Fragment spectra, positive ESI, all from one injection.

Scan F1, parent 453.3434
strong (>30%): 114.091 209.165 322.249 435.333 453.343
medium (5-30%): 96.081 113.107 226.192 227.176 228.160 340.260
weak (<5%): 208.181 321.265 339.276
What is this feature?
The ion is C24H45N4O4+. Likely class: Lactams. Eluted at 4.5 min.
Fragment ions: m/z 453.343 precursor; m/z 435.333 C24H43N4O3+ loss of H2O; m/z 340.260 C18H34N3O3+; m/z 339.276 C18H35N4O2+; m/z 322.249 C18H32N3O2+; m/z 228.160 C12H22NO3+; m/z 227.176 C12H23N2O2+; m/z 226.192 C12H24N3O+; m/z 209.165 C12H21N2O+; m/z 114.091 C6H12NO+; m/z 113.107 C6H13N2+; m/z 96.081 C6H10N+

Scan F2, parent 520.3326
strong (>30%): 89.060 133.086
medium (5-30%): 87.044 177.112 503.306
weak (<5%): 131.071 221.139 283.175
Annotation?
Neutral formula C22H46O12 ([M+NH4]+); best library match undecaethylene glycol, SMILES OCCOCCOCCOCCOCCOCCOCCOCCOCCOCCOCCO. Class: Organooxygen compounds. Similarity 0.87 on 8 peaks. Eluted at 4.5 min.
Fragment ions: m/z 503.306 C22H47O12+ loss of NH3; m/z 221.139 C10H21O5+; m/z 177.112 C8H17O4+; m/z 133.086 C6H13O3+; m/z 131.071 C6H11O3+; m/z 89.060 C4H9O2+; m/z 87.044 C4H7O2+

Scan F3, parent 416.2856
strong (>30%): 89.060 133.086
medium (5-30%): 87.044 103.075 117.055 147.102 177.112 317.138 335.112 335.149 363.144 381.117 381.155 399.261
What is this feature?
Ion C18H42NO9+, likely [M+NH4]+ of C18H38O9; structure open. Eluted at 4.5 min.
Fragment ions: m/z 177.112 C8H17O4+; m/z 147.102 C7H15O3+; m/z 133.086 C6H13O3+; m/z 117.055 C5H9O3+; m/z 103.075 C5H11O2+; m/z 89.060 C4H9O2+; m/z 87.044 C4H7O2+

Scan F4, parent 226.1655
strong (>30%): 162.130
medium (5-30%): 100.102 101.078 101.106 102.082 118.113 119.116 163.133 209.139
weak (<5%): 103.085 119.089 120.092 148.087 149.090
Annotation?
Unknown. Eluted at 4.5 min.

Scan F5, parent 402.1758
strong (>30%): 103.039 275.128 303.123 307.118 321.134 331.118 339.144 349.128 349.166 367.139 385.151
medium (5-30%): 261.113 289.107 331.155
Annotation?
Ion C18H28NO9+, likely [M+NH4]+ of C18H24O9; structure open. Eluted at 4.5 min.
Fragment ions: m/z 367.139 C18H23O8+ loss of H2O + NH3; m/z 349.128 C18H21O7+ loss of 2 H2O + NH3; m/z 339.144 C17H23O7+ loss of CH5NO2; m/z 331.118 C18H19O6+ loss of H9NO3; m/z 321.134 C17H21O6+ loss of CH7NO3; m/z 307.118 C16H19O6+ loss of C2H9NO3; m/z 303.123 C17H19O5+ loss of CH9NO4; m/z 289.107 C16H17O5+; m/z 275.128 C16H19O4+; m/z 261.113 C15H17O4+; m/z 103.039 C4H7O3+

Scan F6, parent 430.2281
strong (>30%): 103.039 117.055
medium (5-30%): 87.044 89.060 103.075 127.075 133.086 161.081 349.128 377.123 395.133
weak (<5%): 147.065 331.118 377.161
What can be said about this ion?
Ion C17H36NO11+, likely [M+NH4]+ of C17H32O11; structure open. Likely class: Carboxylic acids and derivatives. Eluted at 4.5 min.
Fragment ions: m/z 161.081 C7H13O4+; m/z 147.065 C6H11O4+; m/z 133.086 C6H13O3+; m/z 127.075 C7H11O2+; m/z 117.055 C5H9O3+; m/z 103.075 C5H11O2+; m/z 103.039 C4H7O3+; m/z 89.060 C4H9O2+; m/z 87.044 C4H7O2+
Possible structures for C17H32O11 [M+NH4]+ (probability): COC(=O)COCCOCCOCCOCCOCCOCCOCC(=O)O (0.44); something else (0.56)

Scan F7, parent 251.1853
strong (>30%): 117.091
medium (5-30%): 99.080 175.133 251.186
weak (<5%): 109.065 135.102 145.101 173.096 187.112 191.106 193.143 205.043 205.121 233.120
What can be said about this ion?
Ion C12H27O5+, likely [M+H]+ of C12H26O5; structure open. Likely class: Organooxygen compounds. Eluted at 4.5 min.
Fragment ions: m/z 251.186 precursor; m/z 175.133 C9H19O3+ loss of C3H8O2; m/z 135.102 C6H15O3+; m/z 117.091 C6H13O2+; m/z 99.080 C6H11O+

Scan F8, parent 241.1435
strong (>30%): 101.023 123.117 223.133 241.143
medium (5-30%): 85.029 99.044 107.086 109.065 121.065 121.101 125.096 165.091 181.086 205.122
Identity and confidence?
Ion C13H21O4+, likely [M+H]+ of C13H20O4; structure open. Eluted at 4.5 min.
Fragment ions: m/z 241.143 precursor; m/z 223.133 C13H19O3+ loss of H2O; m/z 205.122 C13H17O2+ loss of 2 H2O; m/z 181.086 C10H13O3+ loss of C3H8O; m/z 165.091 C10H13O2+ loss of C3H8O2; m/z 125.096 C8H13O+; m/z 123.117 C9H15+; m/z 121.101 C9H13+; m/z 121.065 C8H9O+; m/z 109.065 C7H9O+; m/z 107.086 C8H11+; m/z 101.023 C4H5O3+; m/z 99.044 C5H7O2+; m/z 85.029 C4H5O2+

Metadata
Source given for the study: environmental samples
Mass spectrometer: Q Exactive
Preparation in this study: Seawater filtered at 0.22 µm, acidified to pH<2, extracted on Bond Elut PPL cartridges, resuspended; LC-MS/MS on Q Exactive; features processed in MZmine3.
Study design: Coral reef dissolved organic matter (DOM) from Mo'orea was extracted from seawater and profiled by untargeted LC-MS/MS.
Method: Q Exactive LC-MS/MS, PPL extract
Material: seawater DOM (PPL extract)
Setting: coral reef, Mo'orea
Dataset: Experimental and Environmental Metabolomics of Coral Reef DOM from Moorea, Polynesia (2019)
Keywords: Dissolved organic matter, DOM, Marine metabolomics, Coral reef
